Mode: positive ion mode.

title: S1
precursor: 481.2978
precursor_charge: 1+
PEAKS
109.1009 0.152 = C8H13+
135.1165 0.161 = C10H15+
147.1171 0.189 = C11H15+
149.1325 0.170 = C11H17+
159.1172 0.128 = C12H15+
161.1327 0.155 = C12H17+
189.1638 0.185
201.1631 0.323 = C15H21+
203.1793 0.229
215.1794 0.398 = C16H23+
257.2254 0.122
399.3254 0.344 = C27H43O2+ (H2O3S lost)
401.3407 1.000 = C27H45O2+ (SO3 lost)
402.3444 0.330
Call: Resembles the [M+H-2H2O]+ spectrum of CARP toxin (CC(CCCC(CO)COS(=O)(=O)O)C1CCC2C3C(O)CC4CC(O)CCC4(C)C3CC(O)C12C, m/z 497.2931); the precursor differs by -O. Ion formula C27H45O5S+. The formula is firmer than the structure. RT = 5.6 min

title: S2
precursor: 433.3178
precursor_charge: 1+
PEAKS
112.0866 0.082 = C5H10N3+
115.0870 0.110 = C5H11N2O+
116.0712 0.232 = C5H10NO2+
119.0852 0.059 = C9H11+
130.0989 0.073
133.1015 0.103 = C10H13+
158.0920 0.454 = C6H12N3O2+
161.1315 0.076
175.1187 0.365 = C6H15N4O2+
176.1188 0.090 = C10H14N3+
374.2745 0.080
381.3171 0.063
416.2951 0.095
433.3173 1.000 = C24H41N4O3+ (precursor)
Call: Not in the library, but it fragments like FA 18:3 amide of arginine offset by -2.0157 = -H2. Likely C24H40N4O3, observed as [M+H]+. The formula is firmer than the structure. RT = 5.7 min

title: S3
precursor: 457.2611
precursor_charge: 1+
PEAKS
95.0863 0.253 = C7H11+
133.1012 0.217 = C10H13+
147.1158 0.237
159.1162 0.340 = C12H15+
161.1324 0.359 = C12H17+
173.1327 0.204 = C13H17+
199.1483 0.250 = C15H19+
213.1626 0.208
313.1480 0.241 = C16H25O4S+
323.2717 0.262
341.2832 0.458
342.2873 0.223
421.2397 1.000 = C24H37O4S+ (2 H2O lost)
422.2432 0.286
Call: Ion formula C24H41O6S+; adduct and structure open. (p = 0.99). RT = 5.7 min.
Structure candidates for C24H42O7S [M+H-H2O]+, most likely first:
- Petromyzonol sulfate, CC(CCCOS(=O)(=O)O)C1CCC2C3C(O)CC4CC(O)CCC4(C)C3CC(O)C12C, p=26%
- not listed, p=74%

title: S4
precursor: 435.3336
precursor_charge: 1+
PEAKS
107.0865 0.067 = C8H11+
112.0863 0.097 = C5H10N3+
114.1027 0.070 = C5H12N3+
115.0862 0.069 = C5H11N2O+
116.0707 0.183 = C5H10NO2+
130.0966 0.056 = C5H12N3O+
135.1177 0.057 = C10H15+
158.0919 0.442 = C6H12N3O2+
175.1188 0.400 = C6H15N4O2+
227.1785 0.051
376.2852 0.160 = C23H38NO3+ (CH5N3 lost)
399.3231 0.100
418.3068 0.090 = C24H40N3O3+ (NH3 lost)
435.3325 1.000 = C24H43N4O3+ (precursor)
Call: Likely formula C24H42N4O3 ([M+H]+, ion C24H43N4O3+). (p = 0.95). RT = 5.8 min

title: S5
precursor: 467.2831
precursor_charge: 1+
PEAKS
121.1014 0.131 = C9H13+
145.1009 0.157 = C11H13+
147.1172 0.323 = C11H15+
159.1171 0.187 = C12H15+
161.1325 0.178 = C12H17+
184.0729 0.477
213.1637 0.164 = C16H21+
215.1794 0.163 = C16H23+
241.1956 0.140 = C18H25+
243.2096 0.169
351.3047 1.000
352.3096 0.153
369.3151 0.510 = C26H41O+ (H2O4S lost)
370.3186 0.186
Call: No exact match. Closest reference: a known compound, CC(CCCC(C)(O)COS(=O)(=O)O)C1CCC2C3C(O)CC4CC(O)CCC4(C)C3CC(O)C12C ([M+H-2H2O]+ 497.2931), shifted by -30.0106 (-CH2O). That gives C26H43O5S+. The link is tentative. RT = 5.9 min

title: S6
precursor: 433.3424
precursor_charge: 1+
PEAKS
84.0817 0.847 = C5H10N+
91.0556 0.113
93.0714 0.075
105.0697 0.107 = C8H9+
119.0855 0.134 = C9H11+
121.1025 0.101
129.1022 0.544 = C6H13N2O+
130.0860 1.000 = C6H12NO2+
131.0863 0.147
133.1011 0.128 = C10H13+
147.1127 0.496 = C6H15N2O2+
171.1175 0.063 = C13H15+
203.1800 0.154 = C15H23+
433.3420 0.517 = C26H45N2O3+ (precursor)
Call: Lipid FA 20:4 amide of lysine (C26H44N2O3, [M+H]+); chains and positions are not fixed. (p = 0.94). RT = 5.9 min

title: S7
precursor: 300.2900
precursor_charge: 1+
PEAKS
79.0548 0.101 = C6H7+
91.0551 0.082 = C7H7+
93.0719 0.082
95.0881 0.083
109.1017 0.094 = C8H13+
117.0695 0.116
129.0695 0.132
131.0855 0.137
143.0858 0.125
252.2692 0.439 = C17H34N+ (CH4O2 lost)
253.2701 0.120
264.2678 0.343 = C18H34N+ (2 H2O lost)
282.2783 1.000 = C18H36NO+ (H2O lost)
283.2821 0.094
Call: Likely formula C18H37NO2 ([M+H]+, ion C18H38NO2+). (p = 0.94). RT = 5.9 min

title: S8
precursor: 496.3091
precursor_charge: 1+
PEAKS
135.1174 0.039
138.0222 0.247 = C3H8NO3S+
147.1166 0.038
149.1317 0.037
156.0324 1.000 = C3H10NO4S+
157.0344 0.042
158.0298 0.035
159.1158 0.034
177.1286 0.039
323.2731 0.084 = C24H35+
341.2838 0.088 = C24H37O+
342.2888 0.033
494.3480 0.239
496.3092 0.106 = C27H46NO5S+ (precursor)
Call: Ion formula C27H46NO5S+; adduct and structure open. Class: Steroids and steroid derivatives. (p = 0.99). RT = 6.0 min

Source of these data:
Species: Kyphosus sandwicensis
Mass spectrometer: maXis
Preparation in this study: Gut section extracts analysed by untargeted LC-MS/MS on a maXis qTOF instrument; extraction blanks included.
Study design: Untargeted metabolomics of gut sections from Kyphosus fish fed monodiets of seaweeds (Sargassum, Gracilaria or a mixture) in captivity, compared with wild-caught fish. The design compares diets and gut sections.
Treatment: Sargassum diet
Setting: farmed
Material: gut (foregut or midgut)
Data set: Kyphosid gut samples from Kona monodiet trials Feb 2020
